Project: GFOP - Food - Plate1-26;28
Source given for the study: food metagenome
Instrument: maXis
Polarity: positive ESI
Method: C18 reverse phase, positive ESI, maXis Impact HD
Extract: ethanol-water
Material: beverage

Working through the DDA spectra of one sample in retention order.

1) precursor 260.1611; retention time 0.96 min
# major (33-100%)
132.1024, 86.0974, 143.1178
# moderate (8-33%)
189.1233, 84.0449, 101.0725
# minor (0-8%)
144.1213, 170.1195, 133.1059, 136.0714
C11H22N3O4+; most likely C11H21N3O4 as [M+H]+. No structure assigned.
Possible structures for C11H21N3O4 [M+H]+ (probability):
Ala-Gly-Leu, CC(C)CC(NC(=O)CNC(=O)C(C)N)C(=O)O: 45%
Ala-Gly-Ile, CCC(C)C(NC(=O)CNC(=O)C(C)N)C(=O)O: 7%
not listed: 48%
Peak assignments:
m/z 84.0449 C4H6NO+ (loss of C7H16N2O3)
m/z 86.0974 C5H12N+ (loss of C6H10N2O4)
m/z 132.1024 C6H14NO2+ (loss of C5H8N2O2)
m/z 136.0714 C3H10N3O3+ (loss of C8H12O)
m/z 143.1178 C7H15N2O+ (loss of C4H7NO3)
m/z 189.1233 C8H17N2O3+ (loss of C3H5NO)

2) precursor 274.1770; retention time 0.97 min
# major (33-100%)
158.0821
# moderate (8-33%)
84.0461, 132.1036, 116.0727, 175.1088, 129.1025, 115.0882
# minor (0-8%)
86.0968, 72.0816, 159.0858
C12H24N3O4+; most likely C12H23N3O4 as [M+H]+. No structure assigned.
Peak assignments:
m/z 72.0816 C4H10N+
m/z 86.0968 C5H12N+ (loss of C7H12N2O4)
m/z 129.1025 C6H13N2O+ (loss of C6H11NO3)
m/z 158.0821 C7H12NO3+ (loss of C5H12N2O)
m/z 175.1088 C7H15N2O3+ (loss of C5H9NO)

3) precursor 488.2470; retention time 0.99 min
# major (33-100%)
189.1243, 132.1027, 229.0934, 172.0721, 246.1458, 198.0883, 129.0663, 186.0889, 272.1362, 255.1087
C19H34N7O8+; most likely C19H33N7O8 as [M+H]+. No structure assigned. Likely class: Polypeptides.
Peak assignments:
m/z 129.0663 C5H9N2O2+
m/z 132.1027 C6H14NO2+
m/z 172.0721 C6H10N3O3+
m/z 186.0889 C7H12N3O3+
m/z 189.1243 C8H17N2O3+
m/z 198.0883 C8H12N3O3+

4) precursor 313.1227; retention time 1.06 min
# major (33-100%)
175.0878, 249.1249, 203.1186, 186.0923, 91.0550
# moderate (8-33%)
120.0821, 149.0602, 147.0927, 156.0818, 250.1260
C14H21N2O4S+; most likely C14H20N2O4S as [M+H]+. No structure assigned. Likely class: Carboxylic acids and derivatives.
Possible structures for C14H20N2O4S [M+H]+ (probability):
CS(=O)CCC(N)C(=O)NC(Cc1ccccc1)C(=O)O (in silico): 22%
not listed: 78%
Peak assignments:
m/z 91.0550 C7H7+
m/z 147.0927 C9H11N2+ (loss of C5H10O4S)
m/z 149.0602 C9H9O2+ (loss of C5H12N2O2S)
m/z 156.0818 C11H10N+ (loss of C3H11NO4S)
m/z 175.0878 C10H11N2O+ (loss of C4H10O3S)
m/z 186.0923 C12H12NO+ (loss of C2H9NO3S)
m/z 203.1186 C12H15N2O+ (loss of C2H6O3S)
m/z 249.1249 C13H17N2O3+ (loss of CH4OS)

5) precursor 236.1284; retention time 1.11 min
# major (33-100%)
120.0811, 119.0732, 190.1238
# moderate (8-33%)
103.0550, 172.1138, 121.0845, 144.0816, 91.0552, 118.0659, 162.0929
C13H18NO3+; most likely C13H17NO3 as [M+H]+. No structure assigned.
Peak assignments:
m/z 91.0552 C7H7+ (loss of C6H11NO3)
m/z 103.0550 C8H7+ (loss of C5H11NO3)
m/z 118.0659 C8H8N+ (loss of C5H10O3)
m/z 119.0732 C8H9N+•
m/z 144.0816 C10H10N+ (loss of C3H8O3)
m/z 162.0929 C10H12NO+ (loss of C3H6O2)
m/z 172.1138 C12H14N+ (loss of CH2O2 + H2O)
m/z 190.1238 C12H16NO+ (loss of CH2O2)

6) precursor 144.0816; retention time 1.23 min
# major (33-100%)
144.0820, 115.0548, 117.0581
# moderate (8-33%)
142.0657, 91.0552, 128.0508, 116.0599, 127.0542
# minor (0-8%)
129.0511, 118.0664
Ion formula C10H10N+; adduct and structure open.
Peak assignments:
m/z 91.0552 C7H7+ (loss of C3H3N)
m/z 115.0548 C9H7+ (loss of CH3N)
m/z 117.0581 C8H7N+•
m/z 118.0664 C8H8N+ (loss of C2H2)
m/z 127.0542 C10H7+ (loss of NH3)
m/z 128.0508 C9H6N+ (loss of CH4)
m/z 144.0820 precursor

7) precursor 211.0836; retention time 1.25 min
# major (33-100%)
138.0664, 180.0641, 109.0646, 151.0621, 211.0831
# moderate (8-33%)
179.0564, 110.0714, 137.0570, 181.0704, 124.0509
C8H11N4O3+; most likely C8H10N4O3 as [M+H]+. No structure assigned. Likely class: Imidazopyrimidines.
Possible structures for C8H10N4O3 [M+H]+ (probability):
COn1c(=O)c2c(ncn2C)n(C)c1=O (in silico): 17%
1-methoxy-3,8-dimethyl-7H-purine-2,6-dione, COn1c(=O)c2[nH]c(C)nc2n(C)c1=O: 4%
6-methoxy-1,4-dimethylpyrazolo[4,5-d]pyrimidine-5,7-dione, COn1c(=O)c2c(cnn2C)n(C)c1=O: 4%
6-methoxy-2,4-dimethylpyrazolo[4,3-d]pyrimidine-5,7-dione, COn1c(=O)c2nn(C)cc2n(C)c1=O: 3%
not listed: 72%
Peak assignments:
m/z 110.0714 C5H8N3+ (loss of C3H3NO3)
m/z 124.0509 C5H6N3O+ (loss of C3H5NO2)
m/z 138.0664 C6H8N3O+ (loss of C2H3NO2)
m/z 151.0621 C6H7N4O+ (loss of C2H4O2)
m/z 179.0564 C7H7N4O2+ (loss of CH4O)
m/z 180.0641 C7H8N4O2+•
m/z 211.0831 precursor

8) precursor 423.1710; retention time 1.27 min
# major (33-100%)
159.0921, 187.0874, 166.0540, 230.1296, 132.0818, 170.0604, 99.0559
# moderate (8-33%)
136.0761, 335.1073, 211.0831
C19H27N4O5S+; most likely C19H26N4O5S as [M+H]+. No structure assigned. Likely class: Polypeptides.
Possible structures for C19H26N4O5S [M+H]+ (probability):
CC(N)C(=O)NC(Cc1c[nH]c2ccccc12)C(=O)NC(CCS(C)=O)C(=O)O (in silico): 22%
not listed: 78%
Peak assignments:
m/z 99.0559 C4H7N2O+
m/z 132.0818 C9H10N+
m/z 136.0761 C8H10NO+
m/z 159.0921 C10H11N2+
m/z 166.0540 C5H12NO3S+
m/z 187.0874 C11H11N2O+
m/z 211.0831 C8H11N4O3+
m/z 230.1296 C13H16N3O+ (loss of C6H11NO4S)
m/z 335.1073 C16H19N2O4S+ (loss of C3H8N2O)

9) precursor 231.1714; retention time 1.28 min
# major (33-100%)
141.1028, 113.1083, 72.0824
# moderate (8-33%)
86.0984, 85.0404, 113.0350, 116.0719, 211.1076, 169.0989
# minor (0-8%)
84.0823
C11H23N2O3+; most likely C11H22N2O3 as [M+H]+. No structure assigned.
Peak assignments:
m/z 85.0404 C3H5N2O+ (loss of C8H18O2)
m/z 113.0350 C4H5N2O2+ (loss of C7H18O)
m/z 113.1083 C6H13N2+ (loss of C5H10O3)
m/z 116.0719 C5H10NO2+ (loss of C6H13NO)
m/z 141.1028 C7H13N2O+ (loss of C4H10O2)
m/z 169.0989 C8H13N2O2+ (loss of C3H10O)

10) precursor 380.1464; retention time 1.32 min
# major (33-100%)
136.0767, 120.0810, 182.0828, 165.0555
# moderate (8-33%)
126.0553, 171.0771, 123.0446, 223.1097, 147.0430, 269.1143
Ion formula C17H22N3O7+; adduct and structure open. Likely class: Carboxylic acids and derivatives.
Possible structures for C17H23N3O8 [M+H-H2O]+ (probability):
Glu-Ser-Tyr, NC(CCC(=O)O)C(=O)NC(CO)C(=O)NC(Cc1ccc(O)cc1)C(=O)O: 18%
not listed: 82%
Peak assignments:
m/z 123.0446 C7H7O2+
m/z 126.0553 C6H8NO2+
m/z 136.0767 C8H10NO+
m/z 165.0555 C9H9O3+
m/z 171.0771 C7H11N2O3+
m/z 182.0828 C9H12NO3+ (loss of C8H10N2O4)
m/z 223.1097 C11H15N2O3+ (loss of C6H7NO4)
m/z 269.1143 C12H17N2O5+ (loss of C5H5NO2)

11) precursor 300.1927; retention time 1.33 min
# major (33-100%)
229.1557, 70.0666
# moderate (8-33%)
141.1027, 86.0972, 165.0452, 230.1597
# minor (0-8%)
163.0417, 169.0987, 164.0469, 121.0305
C14H26N3O4+; most likely C14H25N3O4 as [M+H]+. No structure assigned.
Possible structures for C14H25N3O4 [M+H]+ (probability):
Ala-Pro-Ile, CCC(C)C(NC(=O)C1CCCN1C(=O)C(C)N)C(=O)O: 48%
Ala-Pro-Leu, CC(C)CC(NC(=O)C1CCCN1C(=O)C(C)N)C(=O)O: 12%
not listed: 40%
Peak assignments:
m/z 86.0972 C5H12N+
m/z 141.1027 C7H13N2O+ (loss of C7H13NO3)
m/z 164.0469 C7H6N3O2+ (loss of C7H20O2)
m/z 169.0987 C8H13N2O2+ (loss of C6H13NO2)
m/z 229.1557 C11H21N2O3+ (loss of C3H5NO)

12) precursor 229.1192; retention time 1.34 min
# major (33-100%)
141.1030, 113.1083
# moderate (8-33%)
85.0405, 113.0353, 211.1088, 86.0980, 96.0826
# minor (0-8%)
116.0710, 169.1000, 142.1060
C10H17N2O4+; most likely C10H16N2O4 as [M+H]+. No structure assigned. Likely class: Carboxylic acids and derivatives.
Possible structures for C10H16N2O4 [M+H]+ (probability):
2-(5-butan-2-yl-3,6-dioxopiperazin-2-yl)acetic acid, CCC(C)C1NC(=O)C(CC(=O)O)NC1=O (in silico): 10%
CC(C)CC1NC(=O)C(CC(=O)O)NC1=O: 9%
not listed: 81%
Peak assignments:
m/z 85.0405 C3H5N2O+ (loss of C7H12O3)
m/z 113.0353 C4H5N2O2+ (loss of C6H12O2)
m/z 113.1083 C6H13N2+ (loss of C4H4O4)
m/z 116.0710 C5H10NO2+ (loss of C5H7NO2)
m/z 141.1030 C7H13N2O+ (loss of C3H4O3)
m/z 211.1088 C10H15N2O3+ (loss of H2O)

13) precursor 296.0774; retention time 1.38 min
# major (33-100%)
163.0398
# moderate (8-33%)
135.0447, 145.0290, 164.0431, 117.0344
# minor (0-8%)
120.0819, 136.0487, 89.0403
Ion formula C13H14NO7+; adduct and structure open.
Peak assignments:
m/z 117.0344 C8H5O+ (loss of C5H9NO6)
m/z 135.0447 C8H7O2+ (loss of C5H7NO5)
m/z 145.0290 C9H5O2+ (loss of C4H9NO5)
m/z 163.0398 C9H7O3+ (loss of C4H7NO4)

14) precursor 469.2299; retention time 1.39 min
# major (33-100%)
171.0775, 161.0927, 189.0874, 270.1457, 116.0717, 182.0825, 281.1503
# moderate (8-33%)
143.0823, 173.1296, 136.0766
C21H33N4O8+; most likely C21H32N4O8 as [M+H]+. No structure assigned.
Possible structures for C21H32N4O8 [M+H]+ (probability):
CC(C)C(NC(=O)C(NC(=O)C(N)CO)C(C)O)C(=O)NC(Cc1ccc(O)cc1)C(=O)O (in silico): 19%
not listed: 81%
Peak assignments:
m/z 116.0717 C5H10NO2+
m/z 136.0766 C8H10NO+
m/z 143.0823 C6H11N2O2+
m/z 161.0927 C6H13N2O3+
m/z 171.0775 C7H11N2O3+
m/z 173.1296 C8H17N2O2+
m/z 182.0825 C9H12NO3+
m/z 189.0874 C7H13N2O4+
m/z 270.1457 C12H20N3O4+ (loss of C9H13NO4)
m/z 281.1503 C14H21N2O4+ (loss of C7H12N2O4)

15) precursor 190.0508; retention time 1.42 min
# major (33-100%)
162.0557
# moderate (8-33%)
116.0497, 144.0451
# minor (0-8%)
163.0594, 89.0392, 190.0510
C10H7NO3, seen as [M+H]+. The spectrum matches Kynurenic acid, c1ccc2c(=O)cc(C(=O)O)[nH]c2c1 (MSI level 2). Could also be 1-oxo-1,2-dihydroisoquinoline-3-carboxylic acid (O=C(O)c1cc2ccccc2c(=O)[nH]1).
Peak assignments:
m/z 89.0392 C7H5+ (loss of C3H3NO3)
m/z 116.0497 C8H6N+ (loss of C2H2O3)
m/z 144.0451 C9H6NO+ (loss of CH2O2)
m/z 162.0557 C9H8NO2+ (loss of CO)
m/z 190.0510 precursor

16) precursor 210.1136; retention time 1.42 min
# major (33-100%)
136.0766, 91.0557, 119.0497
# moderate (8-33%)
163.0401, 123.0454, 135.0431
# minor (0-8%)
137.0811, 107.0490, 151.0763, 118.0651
C11H15NO3, seen as [M+H]+; assigned to Tyrosine ethyl ester, CCOC(=O)C(N)Cc1ccc(O)cc1.
Possible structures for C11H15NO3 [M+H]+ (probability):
Tyrosine ethyl ester, CCOC(=O)C(N)Cc1ccc(O)cc1: 91%
not listed: 9%
Peak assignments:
m/z 107.0490 C7H7O+ hydroxybenzyl
m/z 118.0651 C8H8N+ (loss of C3H8O3)
m/z 119.0497 C8H7O+ (loss of C3H9NO2)
m/z 123.0454 C7H7O2+ (loss of C4H9NO)
m/z 136.0766 C8H10NO+ tyrosine immonium
m/z 151.0763 C9H11O2+ (loss of C2H5NO)

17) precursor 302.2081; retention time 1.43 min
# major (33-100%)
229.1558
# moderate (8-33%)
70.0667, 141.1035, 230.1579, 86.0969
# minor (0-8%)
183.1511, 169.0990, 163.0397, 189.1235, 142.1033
C14H28N3O4+; most likely C14H27N3O4 as [M+H]+. No structure assigned.
Peak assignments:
m/z 86.0969 C5H12N+
m/z 141.1035 C7H13N2O+ (loss of C7H15NO3)
m/z 169.0990 C8H13N2O2+ (loss of C6H15NO2)
m/z 183.1511 C10H19N2O+ (loss of C4H9NO3)
m/z 229.1558 C11H21N2O3+ (loss of C3H7NO)

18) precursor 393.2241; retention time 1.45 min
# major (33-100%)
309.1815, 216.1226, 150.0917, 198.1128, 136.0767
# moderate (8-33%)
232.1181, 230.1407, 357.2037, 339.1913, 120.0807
C17H33N2O8+; most likely C17H32N2O8 as [M+H]+. No structure assigned.
Peak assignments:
m/z 136.0767 C8H10NO+
m/z 150.0917 C9H12NO+
m/z 198.1128 C10H16NO3+ (loss of C7H17NO5)
m/z 230.1407 C11H20NO4+ (loss of C6H13NO4)
m/z 232.1181 C10H18NO5+ (loss of C7H15NO3)
m/z 309.1815 C16H25N2O4+ (loss of CH8O4)
m/z 339.1913 C17H27N2O5+ (loss of 3 H2O)
m/z 357.2037 C17H29N2O6+ (loss of 2 H2O)

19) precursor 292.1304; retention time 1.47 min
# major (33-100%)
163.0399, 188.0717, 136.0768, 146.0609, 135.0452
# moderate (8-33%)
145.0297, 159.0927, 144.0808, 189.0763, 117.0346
C14H18N3O4+; most likely C14H17N3O4 as [M+H]+. No structure assigned.
Possible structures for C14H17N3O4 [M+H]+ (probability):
NC(CO)C(=O)NC(Cc1c[nH]c2ccccc12)C(=O)O: 18%
not listed: 82%
Peak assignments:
m/z 117.0346 C8H5O+ (loss of C6H13N3O3)
m/z 135.0452 C8H7O2+ (loss of C6H11N3O2)
m/z 136.0768 C8H10NO+ (loss of C6H8N2O3)
m/z 144.0808 C10H10N+ (loss of C4H8N2O4)
m/z 145.0297 C9H5O2+ (loss of C5H13N3O2)
m/z 146.0609 C9H8NO+ (loss of C5H10N2O3)
m/z 159.0927 C10H11N2+ (loss of C4H7NO4)
m/z 163.0399 C9H7O3+ (loss of C5H11N3O)
m/z 188.0717 C11H10NO2+ (loss of C3H8N2O2)

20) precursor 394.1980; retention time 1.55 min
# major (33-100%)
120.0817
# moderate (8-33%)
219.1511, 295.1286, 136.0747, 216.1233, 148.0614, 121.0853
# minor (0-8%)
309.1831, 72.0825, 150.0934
C19H28N3O6+; most likely C19H27N3O6 as [M+H]+. No structure assigned.
Possible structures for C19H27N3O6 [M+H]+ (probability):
Val-Phe-Glu, CC(C)C(N)C(=O)NC(Cc1ccccc1)C(=O)NC(CCC(=O)O)C(=O)O: 5%
Phe-Glu-Val, CC(C)C(NC(=O)C(CCC(=O)O)NC(=O)C(N)Cc1ccccc1)C(=O)O: 5%
Phe-Val-Glu, CC(C)C(NC(=O)C(N)Cc1ccccc1)C(=O)NC(CCC(=O)O)C(=O)O: 4%
Glu-Phe-Val, CC(C)C(NC(=O)C(Cc1ccccc1)NC(=O)C(N)CCC(=O)O)C(=O)O: 4%
not listed: 82%
Peak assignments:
m/z 148.0614 C5H10NO4+
m/z 216.1233 C10H18NO4+ (loss of C9H10N2O2)
m/z 219.1511 C13H19N2O+ (loss of C6H9NO5)
m/z 295.1286 C14H19N2O5+ (loss of C5H9NO)
m/z 309.1831 C16H25N2O4+ (loss of C3H3NO2)

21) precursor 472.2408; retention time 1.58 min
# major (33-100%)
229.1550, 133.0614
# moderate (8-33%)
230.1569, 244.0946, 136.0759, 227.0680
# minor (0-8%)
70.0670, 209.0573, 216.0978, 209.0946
C20H34N5O8+; most likely C20H33N5O8 as [M+H]+. No structure assigned.
Peak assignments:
m/z 133.0614 C4H9N2O3+
m/z 136.0759 C8H10NO+
m/z 209.0573 C9H9N2O4+
m/z 216.0978 C8H14N3O4+
m/z 227.0680 C9H11N2O5+
m/z 229.1550 C11H21N2O3+
m/z 244.0946 C9H14N3O5+

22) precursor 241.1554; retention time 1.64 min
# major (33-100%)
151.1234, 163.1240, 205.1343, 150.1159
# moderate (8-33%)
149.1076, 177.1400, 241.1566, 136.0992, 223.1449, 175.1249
C12H21N2O3+; most likely C12H20N2O3 as [M+H]+. No structure assigned. Likely class: Diazines.
Peak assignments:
m/z 136.0992 C8H12N2+•
m/z 149.1076 C9H13N2+ (loss of C3H8O3)
m/z 150.1159 C9H14N2+•
m/z 151.1234 C9H15N2+ (loss of C3H6O3)
m/z 163.1240 C10H15N2+ (loss of C2H6O3)
m/z 177.1400 C11H17N2+ (loss of CH2O2 + H2O)
m/z 205.1343 C12H17N2O+ (loss of 2 H2O)
m/z 223.1449 C12H19N2O2+ (loss of H2O)
m/z 241.1566 precursor

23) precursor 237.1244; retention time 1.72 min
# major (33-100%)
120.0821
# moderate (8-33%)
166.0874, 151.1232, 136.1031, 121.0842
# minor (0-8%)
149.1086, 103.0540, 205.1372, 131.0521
C12H17N2O3+; most likely C12H16N2O3 as [M+H]+. No structure assigned. Likely class: Carboxylic acids and derivatives.
Possible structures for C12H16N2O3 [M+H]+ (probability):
Ala-phe, CC(N)C(=O)NC(Cc1ccccc1)C(=O)O: 30%
beta-Ala-Phe, NCCC(=O)NC(Cc1ccccc1)C(=O)O: 6%
not listed: 64%
Peak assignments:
m/z 103.0540 C8H7+ (loss of C4H10N2O3)
m/z 149.1086 C9H13N2+ (loss of C3H4O3)
m/z 151.1232 C9H15N2+ (loss of C3H2O3)
m/z 166.0874 C9H12NO2+ (loss of C3H5NO)

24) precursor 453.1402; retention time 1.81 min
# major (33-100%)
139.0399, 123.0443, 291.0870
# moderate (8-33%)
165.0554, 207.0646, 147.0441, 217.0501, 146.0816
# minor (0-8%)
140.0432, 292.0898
C21H25O11+; most likely C21H24O11 as [M+H]+. No structure assigned.
Possible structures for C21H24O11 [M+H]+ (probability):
Catechin 7-O-glucopyranoside, OCC1OC(Oc2cc(O)c3c(c2)OC(c2ccc(O)c(O)c2)C(O)C3)C(O)C(O)C1O: 50%
Catechin-5-O-glucoside, OCC1OC(Oc2cc(O)cc3c2CC(O)C(c2ccc(O)c(O)c2)O3)C(O)C(O)C1O: 17%
Catechin 4'-O-glucopyranoside, OCC1OC(Oc2ccc(C3Oc4cc(O)cc(O)c4CC3O)cc2O)C(O)C(O)C1O: 7%
Catechin 3'-glucoside, OCC1OC(Oc2cc(C3Oc4cc(O)cc(O)c4CC3O)ccc2O)C(O)C(O)C1O: 5%
not listed: 21%
Peak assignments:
m/z 123.0443 C7H7O2+
m/z 139.0399 C7H7O3+
m/z 147.0441 C9H7O2+
m/z 165.0554 C9H9O3+
m/z 217.0501 C12H9O4+
m/z 291.0870 C15H15O6+ (loss of C6H10O5)

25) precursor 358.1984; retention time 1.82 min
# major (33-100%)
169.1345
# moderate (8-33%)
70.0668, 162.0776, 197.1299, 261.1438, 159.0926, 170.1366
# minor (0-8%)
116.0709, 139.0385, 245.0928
C16H28N3O6+; most likely C16H27N3O6 as [M+H]+. No structure assigned.
Peak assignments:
m/z 116.0709 C5H10NO2+
m/z 159.0926 C10H11N2+ (loss of C6H17NO6)
m/z 162.0776 C6H12NO4+ (loss of C10H16N2O2)
m/z 169.1345 C9H17N2O+ (loss of C7H11NO5)
m/z 197.1299 C10H17N2O2+ (loss of C6H11NO4)
m/z 245.0928 C13H13N2O3+ (loss of C3H15NO3)

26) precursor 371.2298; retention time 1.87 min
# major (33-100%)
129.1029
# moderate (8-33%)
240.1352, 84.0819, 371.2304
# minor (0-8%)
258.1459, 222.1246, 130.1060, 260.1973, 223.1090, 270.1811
Ion formula C17H31N4O5+; adduct and structure open.
Possible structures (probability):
Glu-Lys-Leu, CC(C)CC(NC(=O)C(CCCCN)NC(=O)C(N)CCC(=O)O)C(=O)O as [M+H-H2O]+: 6%
CC(C)CC(NC(=O)C(CCCCN)NC(=O)C1CCC(=O)N1)C(=O)O as [M+H]+ (in silico): 4%
Glu-Lys-Ile, CCC(C)C(NC(=O)C(CCCCN)NC(=O)C(N)CCC(=O)O)C(=O)O as [M+H-H2O]+: 4%
not listed: 86%
Peak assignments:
m/z 84.0819 C5H10N+
m/z 129.1029 C6H13N2O+
m/z 222.1246 C11H16N3O2+ (loss of C6H15NO3)
m/z 223.1090 C11H15N2O3+ (loss of C6H16N2O2)
m/z 240.1352 C11H18N3O3+ (loss of C6H13NO2)
m/z 258.1459 C11H20N3O4+ (loss of C6H11NO)
m/z 260.1973 C12H26N3O3+ (loss of C5H5NO2)
m/z 270.1811 C13H24N3O3+ (loss of C4H7NO2)
m/z 371.2304 precursor

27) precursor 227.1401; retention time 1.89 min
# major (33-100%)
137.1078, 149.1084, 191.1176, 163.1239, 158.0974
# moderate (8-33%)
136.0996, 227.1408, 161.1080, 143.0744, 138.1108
C11H19N2O3+; most likely C11H18N2O3 as [M+H]+. No structure assigned.
Peak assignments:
m/z 136.0996 C8H12N2+•
m/z 137.1078 C8H13N2+ (loss of C3H6O3)
m/z 143.0744 C10H9N+•
m/z 149.1084 C9H13N2+ (loss of C2H6O3)
m/z 161.1080 C10H13N2+ (loss of CH6O3)
m/z 163.1239 C10H15N2+ (loss of CH2O2 + H2O)
m/z 191.1176 C11H15N2O+ (loss of 2 H2O)
m/z 227.1408 precursor

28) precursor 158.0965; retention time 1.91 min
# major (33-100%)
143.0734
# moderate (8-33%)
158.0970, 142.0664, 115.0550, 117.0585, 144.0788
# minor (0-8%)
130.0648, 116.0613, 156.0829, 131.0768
Ion formula C11H12N+; adduct and structure open. May be an in-source fragment.
Peak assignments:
m/z 115.0550 C9H7+ (loss of C2H5N)
m/z 130.0648 C9H8N+ (loss of C2H4)
m/z 142.0664 C10H8N+ (loss of CH4)
m/z 143.0734 C10H9N+•
m/z 158.0970 precursor

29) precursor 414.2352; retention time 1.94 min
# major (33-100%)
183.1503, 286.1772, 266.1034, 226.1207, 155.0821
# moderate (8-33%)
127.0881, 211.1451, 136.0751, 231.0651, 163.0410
C18H32N5O6+; most likely C18H31N5O6 as [M+H]+. No structure assigned. Likely class: Polypeptides.
Peak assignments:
m/z 127.0881 C6H11N2O+
m/z 136.0751 C6H8N4+•
m/z 155.0821 C7H11N2O2+
m/z 183.1503 C10H19N2O+
m/z 211.1451 C11H19N2O2+
m/z 226.1207 C10H16N3O3+ (loss of C8H16N2O3)
m/z 266.1034 C13H16NO5+ (loss of C5H16N4O)
m/z 286.1772 C13H24N3O4+ (loss of C5H8N2O2)

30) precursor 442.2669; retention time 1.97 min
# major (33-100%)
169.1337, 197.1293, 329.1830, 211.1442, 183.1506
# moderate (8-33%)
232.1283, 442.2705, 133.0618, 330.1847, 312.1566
C20H36N5O6+; most likely C20H35N5O6 as [M+H]+. No structure assigned.
Possible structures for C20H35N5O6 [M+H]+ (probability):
CCC(C)C(N)C(=O)N1CCCC1C(=O)NC(C(=O)NC(CC(N)=O)C(=O)O)C(C)C (in silico): 6%
CC(C)CC(N)C(=O)N1CCCC1C(=O)NC(C(=O)NC(CC(N)=O)C(=O)O)C(C)C (in silico): 6%
not listed: 88%
Peak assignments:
m/z 133.0618 C4H9N2O3+
m/z 169.1337 C9H17N2O+
m/z 183.1506 C10H19N2O+
m/z 197.1293 C10H17N2O2+
m/z 211.1442 C11H19N2O2+
m/z 312.1566 C14H22N3O5+ (loss of C6H14N2O)
m/z 329.1830 C14H25N4O5+ (loss of C6H11NO)
m/z 442.2705 precursor
